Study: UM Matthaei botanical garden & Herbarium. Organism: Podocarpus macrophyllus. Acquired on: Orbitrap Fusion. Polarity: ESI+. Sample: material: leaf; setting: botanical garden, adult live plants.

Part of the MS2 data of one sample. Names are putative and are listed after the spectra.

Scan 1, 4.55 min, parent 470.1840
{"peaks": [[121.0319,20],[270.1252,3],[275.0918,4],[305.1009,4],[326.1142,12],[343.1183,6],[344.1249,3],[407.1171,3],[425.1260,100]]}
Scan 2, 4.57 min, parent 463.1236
{"peaks": [[313.0702,27,"C17H13O6+"],[325.0709,8,"C18H13O6+"],[341.0663,3],[343.0811,100,"C18H15O7+"],[353.1017,7,"C20H17O6+"],[367.0818,27,"C20H15O7+"],[373.0909,16],[381.0958,11],[397.0918,28,"C21H17O8+"],[409.0909,18],[427.1022,71,"C22H19O9+"],[445.1125,77,"C22H21O10+"],[463.1234,89,"C22H23O11+ (precursor)"]]}
Scan 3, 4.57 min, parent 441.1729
{"peaks": [[193.1198,8,"C10H18NaO2+"],[243.0476,12,"C8H12NaO7+"],[245.0635,10,"C8H14NaO7+"],[271.0415,4],[287.0372,71,"C9H12NaO9+"],[289.0528,86,"C9H14NaO9+"],[397.1832,19,"C18H30NaO8+"],[441.1730,100,"C19H30NaO10+ (precursor)"]]}
Scan 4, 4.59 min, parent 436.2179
{"peaks": [[67.0312,4],[69.0344,10,"C4H5O+"],[74.0608,5],[79.0551,7,"C6H7+"],[81.0344,5,"C5H5O+"],[81.0709,5,"C6H9+"],[85.0290,54,"C4H5O2+"],[87.0085,14,"C3H3O3+"],[91.0549,5,"C7H7+"],[93.0703,63,"C7H9+"],[95.0864,18,"C7H11+"],[97.0288,27,"C5H5O2+"],[97.0654,5,"C6H9O+"],[99.0446,8,"C5H7O2+"],[105.0186,51,"C3H5O4+"],[107.0859,82,"C8H11+"],[109.0288,9,"C6H5O2+"],[127.0391,64,"C6H7O3+"],[130.9882,3],[135.1169,100,"C10H15+"],[145.0494,35,"C6H9O4+"],[153.1283,12,"C10H17O+"],[159.0292,15,"C6H7O5+"],[163.1129,4,"C11H15O+"],[189.0396,6,"C7H9O6+"],[195.0144,4],[231.0495,21,"C9H11O7+"],[249.0611,8,"C9H13O8+"]]}
Scan 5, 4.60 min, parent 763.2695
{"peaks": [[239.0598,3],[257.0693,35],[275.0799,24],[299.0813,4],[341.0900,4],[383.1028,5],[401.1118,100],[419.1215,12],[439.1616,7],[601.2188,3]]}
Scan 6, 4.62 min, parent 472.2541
{"peaks": [[187.1116,11,"C13H15O+"],[201.1272,12,"C14H17O+"],[205.1222,6,"C13H17O2+"],[219.1378,5,"C14H19O2+"],[229.1221,32,"C15H17O2+"],[247.1327,100,"C15H19O3+"],[265.1434,9,"C15H21O4+"]]}
Scan 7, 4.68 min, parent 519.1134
{"peaks": [[103.0393,3],[271.0599,4],[283.0598,22,"C16H11O5+"],[295.0600,32,"C17H11O5+"],[311.0545,3],[313.0704,100,"C17H13O6+"],[325.0708,3],[337.0704,21,"C19H13O6+"],[343.0812,8,"C18H15O7+"],[351.0865,6,"C20H15O6+"],[361.0707,5,"C21H13O6+"],[379.0808,17,"C21H15O7+"],[397.0919,9,"C21H17O8+"],[415.1023,5,"C21H19O9+"],[439.1023,19,"C23H19O9+"],[457.1127,9,"C23H21O10+"],[483.0919,10,"C24H19O11+"],[501.1023,15,"C24H21O12+"],[519.1133,28,"C24H23O13+ (precursor)"]]}
Scan 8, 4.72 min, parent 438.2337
{"peaks": [[57.0342,5,"C3H5O+"],[61.0291,6,"C2H5O2+"],[67.0549,35,"C5H7+"],[69.0342,10,"C4H5O+"],[73.0290,43,"C3H5O2+"],[81.0705,5,"C6H9+"],[85.0289,42,"C4H5O2+"],[91.0394,3],[97.0288,33,"C5H5O2+"],[109.1014,100,"C8H13+"],[115.0392,29,"C5H7O3+"],[127.0391,27,"C6H7O3+"],[133.0495,36,"C5H9O4+"],[145.0495,38,"C6H9O4+"],[149.0959,3],[150.0760,5,"C5H12NO4+"],[163.0601,12,"C6H11O5+"],[223.0602,5,"C11H11O5+"],[241.0705,8],[259.0807,8]]}
Scan 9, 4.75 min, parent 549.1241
{"peaks": [[301.0701,5,"C16H13O6+"],[313.0705,25,"C17H13O6+"],[325.0706,34,"C18H13O6+"],[341.0668,3],[343.0811,100,"C18H15O7+"],[353.1011,4],[355.0809,3],[367.0813,24,"C20H15O7+"],[373.0919,8,"C19H17O8+"],[381.0964,4,"C21H17O7+"],[391.0808,5,"C22H15O7+"],[403.1013,3],[409.0916,16,"C22H17O8+"],[427.1020,8,"C22H19O9+"],[445.1124,5,"C22H21O10+"],[469.1129,17,"C24H21O10+"],[487.1243,11,"C24H23O11+"],[505.1334,4],[513.1027,9,"C25H21O12+"],[531.1139,14,"C25H23O13+"],[549.1243,26,"C25H25O14+ (precursor)"]]}
Scan 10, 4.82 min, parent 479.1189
{"peaks": [[151.0758,5,"C9H11O2+"],[243.1017,4,"C15H15O3+"],[301.1438,13,"C18H21O4+"],[302.0415,4],[317.0655,100,"C16H13O7+"],[347.1488,4,"C19H23O6+"],[479.1183,47,"C22H23O12+ (precursor)"]]}
Scan 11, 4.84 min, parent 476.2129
{"peaks": [[57.0343,10,"C3H5O+"],[61.0291,14,"C2H5O2+"],[69.0342,16,"C4H5O+"],[73.0290,94,"C3H5O2+"],[85.0289,72,"C4H5O2+"],[87.0445,6,"C4H7O2+"],[97.0288,53,"C5H5O2+"],[103.0397,6,"C4H7O3+"],[105.0702,6,"C8H9+"],[115.0391,57,"C5H7O3+"],[127.0392,51,"C6H7O3+"],[133.0495,85,"C5H9O4+"],[137.0599,17,"C8H9O2+"],[145.0495,67,"C6H9O4+"],[150.0756,10,"C5H12NO4+"],[162.0766,6,"C6H12NO4+"],[163.0601,12,"C6H11O5+"],[165.0908,100,"C10H13O2+"],[173.0806,10,"C8H13O4+"],[177.0919,8,"C11H13O2+"],[180.0867,8,"C6H14NO5+"],[189.0909,9,"C12H13O2+"],[223.0600,8,"C11H11O5+"],[241.0704,7,"C11H13O6+"],[243.1022,4,"C15H15O3+"],[259.0814,7,"C11H15O7+"],[261.1109,5],[476.2177,16,"C21H34NO11+ (precursor)"]]}
Scan 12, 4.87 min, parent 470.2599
{"peaks": [[55.0550,5,"C4H7+"],[69.0342,4,"C4H5O+"],[69.0706,72,"C5H9+"],[85.0289,100,"C4H5O2+"],[91.0394,9,"C3H7O3+"],[97.0288,20,"C5H5O2+"],[109.0287,5,"C6H5O2+"],[111.1171,51,"C8H15+"],[127.0390,39,"C6H7O3+"],[145.0495,88,"C6H9O4+"],[163.0597,37,"C6H11O5+"],[326.1154,7],[425.1243,16]]}
Scan 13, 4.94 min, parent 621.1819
{"peaks": [[94.9112,5],[246.7890,5],[248.8162,5],[271.0613,6,"C15H11O5+"],[283.0606,10,"C16H11O5+"],[295.0587,24],[313.0707,59,"C17H13O6+"],[337.0694,20],[361.0720,10],[379.0801,7],[397.0899,9],[439.1011,22],[457.1123,33,"C23H21O10+"],[475.1231,100,"C23H23O11+"],[621.1805,12,"C29H33O15+ (precursor)"]]}
Scan 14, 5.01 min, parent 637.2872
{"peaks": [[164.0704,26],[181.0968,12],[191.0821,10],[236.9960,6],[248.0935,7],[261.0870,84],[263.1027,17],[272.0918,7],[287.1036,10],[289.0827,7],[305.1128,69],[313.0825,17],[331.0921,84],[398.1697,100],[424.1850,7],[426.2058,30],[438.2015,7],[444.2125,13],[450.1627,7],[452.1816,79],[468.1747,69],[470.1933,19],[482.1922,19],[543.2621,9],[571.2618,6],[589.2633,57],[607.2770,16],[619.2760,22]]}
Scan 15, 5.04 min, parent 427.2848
{"peaks": [[64.0151,5],[69.0705,32,"C5H9+"],[81.0707,19,"C6H9+"],[90.9609,5],[97.0652,73,"C6H9O+"],[99.0807,40,"C6H11O+"],[113.0965,9,"C7H13O+"],[145.1017,8,"C11H13+"],[149.1333,8,"C11H17+"],[173.0964,7,"C12H13O+"],[186.8088,5],[197.1338,12],[225.1279,6,"C16H17O+"],[255.1750,14,"C18H23O+"],[263.1440,6],[283.1703,13,"C19H23O2+"],[295.2055,8,"C21H27O+"],[299.1643,67,"C19H23O3+"],[299.1963,7],[301.1819,22],[313.2169,23,"C21H29O2+"],[331.2266,8,"C21H31O3+"],[335.2000,11],[353.2118,25,"C23H29O3+"],[391.2630,12,"C27H35O2+"],[409.2745,31,"C27H37O3+"],[427.2839,100,"C27H39O4+ (precursor)"]]}
Scan 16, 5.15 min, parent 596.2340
{"peaks": [[87.0080,3],[97.0288,24,"C5H5O2+"],[105.0185,6,"C3H5O4+"],[137.0596,13,"C8H9O2+"],[151.0753,27,"C9H11O2+"],[161.0596,6,"C10H9O2+"],[163.0752,20,"C10H11O2+"],[175.0754,4],[177.0909,18,"C11H13O2+"],[189.0910,10,"C12H13O2+"],[201.0394,21,"C8H9O6+"],[207.1016,4,"C12H15O3+"],[219.0499,5,"C8H11O7+"],[221.1174,5,"C13H17O3+"],[236.0757,3],[249.1126,6,"C14H17O4+"],[285.1113,8],[287.1277,38,"C17H19O4+"],[299.1270,7],[311.1277,16,"C19H19O4+"],[313.1432,32,"C19H21O4+"],[331.1538,100,"C19H23O5+"],[343.1537,39,"C20H23O5+"],[355.1547,7,"C21H23O5+"],[379.1534,3],[391.1531,4],[409.1651,9],[549.1981,5,"C27H33O12+"]]}
Scan 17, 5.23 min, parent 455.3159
{"peaks": [[97.1016,21,"C7H13+"],[109.1015,8,"C8H13+"],[125.0961,37,"C8H13O+"],[127.1118,10,"C8H15O+"],[135.1173,7,"C10H15+"],[155.1429,8,"C10H19O+"],[173.1322,59,"C13H17+"],[191.1069,6,"C12H15O2+"],[201.1268,8,"C14H17O+"],[207.1013,8,"C12H15O3+"],[219.1377,5,"C14H19O2+"],[229.1952,5,"C17H25+"],[253.1586,5,"C18H21O+"],[265.1590,5,"C19H21O+"],[265.1937,5],[283.1693,13,"C19H23O2+"],[293.1906,9,"C21H25O+"],[301.1801,29,"C19H25O3+"],[311.2003,58,"C21H27O2+"],[313.2175,5,"C21H29O2+"],[329.2109,100,"C21H29O3+"],[331.2247,22],[339.1967,9,"C22H27O3+"],[353.2119,16,"C23H29O3+"],[371.2201,11],[419.2948,8,"C29H39O2+"],[437.3035,25],[455.3152,97,"C29H43O4+ (precursor)"]]}
Scan 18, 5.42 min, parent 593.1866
{"peaks": [[88.0982,3],[140.9655,4],[251.0050,3],[299.0549,31,"C16H11O6+"],[311.0552,6,"C17H11O6+"],[313.0702,12,"C17H13O6+"],[343.0806,16],[351.0852,5],[367.0817,5,"C20H15O7+"],[369.0968,5,"C20H17O7+"],[371.4143,4],[371.9428,4],[373.0930,4,"C19H17O8+"],[379.0806,19],[397.0916,62,"C21H17O8+"],[401.9873,4],[411.1068,27],[415.1025,75,"C21H19O9+"],[429.1169,22],[430.8211,4],[447.1288,100,"C22H23O10+"],[561.1605,9,"C27H29O13+"],[593.1851,31,"C28H33O14+ (precursor)"]]}
Scan 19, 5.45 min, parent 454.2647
{"peaks": [[67.0549,9,"C5H7+"],[69.0705,8,"C5H9+"],[81.0705,22,"C6H9+"],[83.0859,6,"C6H11+"],[85.0290,15,"C4H5O2+"],[95.0857,9,"C7H11+"],[99.0442,12,"C5H7O2+"],[103.0393,13,"C4H7O3+"],[111.1169,8,"C8H15+"],[115.0391,8,"C5H7O3+"],[117.0551,6,"C5H9O3+"],[123.1171,60,"C9H15+"],[127.0391,7,"C6H7O3+"],[137.1322,14,"C10H17+"],[139.1116,16,"C9H15O+"],[141.1274,59,"C9H17O+"],[155.1428,50,"C10H19O+"],[159.1165,5,"C12H15+"],[161.1326,24,"C12H17+"],[165.0909,7,"C10H13O2+"],[175.1477,15,"C13H19+"],[185.1324,6,"C14H17+"],[193.1592,6,"C13H21O+"],[203.1432,31,"C14H19O+"],[221.1536,100,"C14H21O2+"],[239.1640,100,"C14H23O3+"],[257.1745,40,"C14H25O4+"],[409.1311,12]]}
Scan 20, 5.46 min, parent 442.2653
{"peaks": [[55.0187,4,"C3H3O+"],[57.0343,5,"C3H5O+"],[61.0292,6,"C2H5O2+"],[69.0341,14,"C4H5O+"],[73.0290,65,"C3H5O2+"],[85.0289,97,"C4H5O2+"],[91.0395,6,"C3H7O3+"],[97.0289,60,"C5H5O2+"],[99.0442,6,"C5H7O2+"],[109.0288,6,"C6H5O2+"],[115.0393,38,"C5H7O3+"],[127.0390,51,"C6H7O3+"],[133.0495,61,"C5H9O4+"],[145.0495,100,"C6H9O4+"],[150.0757,4,"C5H12NO4+"],[163.0601,29,"C6H11O5+"],[222.0410,3],[223.0589,8],[241.0691,13],[259.0805,6]]}
Scan 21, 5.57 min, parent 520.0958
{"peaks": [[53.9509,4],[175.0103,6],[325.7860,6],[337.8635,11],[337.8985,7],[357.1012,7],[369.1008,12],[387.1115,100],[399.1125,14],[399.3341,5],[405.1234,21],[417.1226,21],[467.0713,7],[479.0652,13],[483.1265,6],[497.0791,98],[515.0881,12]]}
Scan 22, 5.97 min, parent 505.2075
{"peaks": [[69.0342,5,"C4H5O+"],[81.0342,6,"C5H5O+"],[85.0290,4,"C4H5O2+"],[109.0289,5,"C6H5O2+"],[127.0392,8,"C6H7O3+"],[131.0491,3],[133.0647,10,"C9H9O+"],[137.0598,100,"C8H9O2+"],[147.0444,3],[151.0755,43,"C9H11O2+"],[161.0597,6,"C10H9O2+"],[163.0755,11,"C10H11O2+"],[165.0905,9,"C10H13O2+"],[175.0765,3],[177.0910,4,"C11H13O2+"],[179.0703,62,"C10H11O3+"],[191.0704,4],[193.0866,4],[231.1011,3],[297.1111,3],[325.1432,4],[343.1543,7,"C20H23O5+"]]}

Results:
1 (470.1840): No confident match or formula.
2 (463.1236): The ion is C22H23O11+. Likely class: Flavonoids.
3 (441.1729): C19H30NaO10+; most likely C19H30O10 as [M+Na]+. No structure assigned.
4 (436.2179): C19H34NO10+; most likely C19H30O10 as [M+NH4]+. No structure assigned.
Chance of each structure for C19H30O10 [M+NH4]+: CC(C)C1=CC(OC2OC(COC(=O)CC(=O)O)C(O)C(O)C2O)C(C)(O)CC1 0.11 | CC(C)C1=C(OC2OC(COC(=O)CC(=O)O)C(O)C(O)C2O)CC(C)(O)CC1 0.04 | not listed 0.85
5 (763.2695): Unassigned.
6 (472.2541): C23H38NO9+; most likely C23H34O9 as [M+NH4]+. No structure assigned. Likely class: Prenol lipids.
7 (519.1134): The ion is C24H23O13+.
8 (438.2337): C19H36NO10+; most likely C19H32O10 as [M+NH4]+. No structure assigned. Likely class: Fatty Acyls.
Chance of each structure for C19H32O10 [M+NH4]+: C=CC(CCC=CC)OC1OC(COC2OCC(O)C(O)C2O)C(O)C(O)C1O (in silico) 0.13 | not listed 0.87
9 (549.1241): The ion is C25H25O14+. Likely class: Flavonoids.
10 (479.1189): The ion is C22H23O12+. Likely class: Flavonoids.
11 (476.2129): C21H34NO11+; most likely C21H30O11 as [M+NH4]+. No structure assigned. Likely class: Organooxygen compounds.
Chance of each structure for C21H30O11 [M+NH4]+: Gein, C=CCc1ccc(OC2OC(COC3OCC(O)C(O)C3O)C(O)C(O)C2O)c(OC)c1 0.44 | not listed 0.56
12 (470.2599): C20H40NO11+; most likely C20H36O11 as [M+NH4]+. No structure assigned. Likely class: Fatty Acyls.
13 (621.1819): C29H33O15+; most likely C29H32O15 as [M+H]+. No structure assigned. Likely class: Flavonoids.
Chance of each structure for C29H32O15 [M+H]+: Vitexin 2''-O-rhamnoside 6''-acetate, CC(=O)OCC1OC(c2c(O)cc(O)c3c(=O)cc(-c4ccc(O)cc4)oc23)C(OC2OC(C)C(O)C(O)C2O)C(O)C1O 0.08 | CC(=O)OCC1OC(c2c(O)cc3oc(-c4ccc(O)cc4)cc(=O)c3c2O)C(OC2OC(C)C(O)C(O)C2O)C(O)C1O (in silico) 0.07 | not listed 0.85
14 (637.2872): Not annotated.
15 (427.2848): The ion is C27H39O4+. Likely class: Steroids and steroid derivatives.
16 (596.2340): C28H38NO13+; most likely C28H34O13 as [M+NH4]+. No structure assigned. Likely class: 2-arylbenzofuran flavonoids.
17 (455.3159): The ion is C29H43O4+.
18 (593.1866): C28H33O14+; most likely C28H32O14 as [M+H]+. No structure assigned.
19 (454.2647): C20H40NO10+; most likely C20H36O10 as [M+NH4]+. No structure assigned.
20 (442.2653): 2-octoxy-6-[[(2S,3R,4S,5R)-3,4,5-trihydroxyoxan-2-yl]oxymethyl]oxane-3,4,5-triol, C19H36O10, [M+NH4]+, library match (level 2). SMILES CCCCCCCCOC1OC(COC2OCC(O)C(O)C2O)C(O)C(O)C1O Stereochemistry is not determined. Compound class: Fatty Acyls.
21 (520.0958): Unassigned.
22 (505.2075): The ion is C26H33O10+.
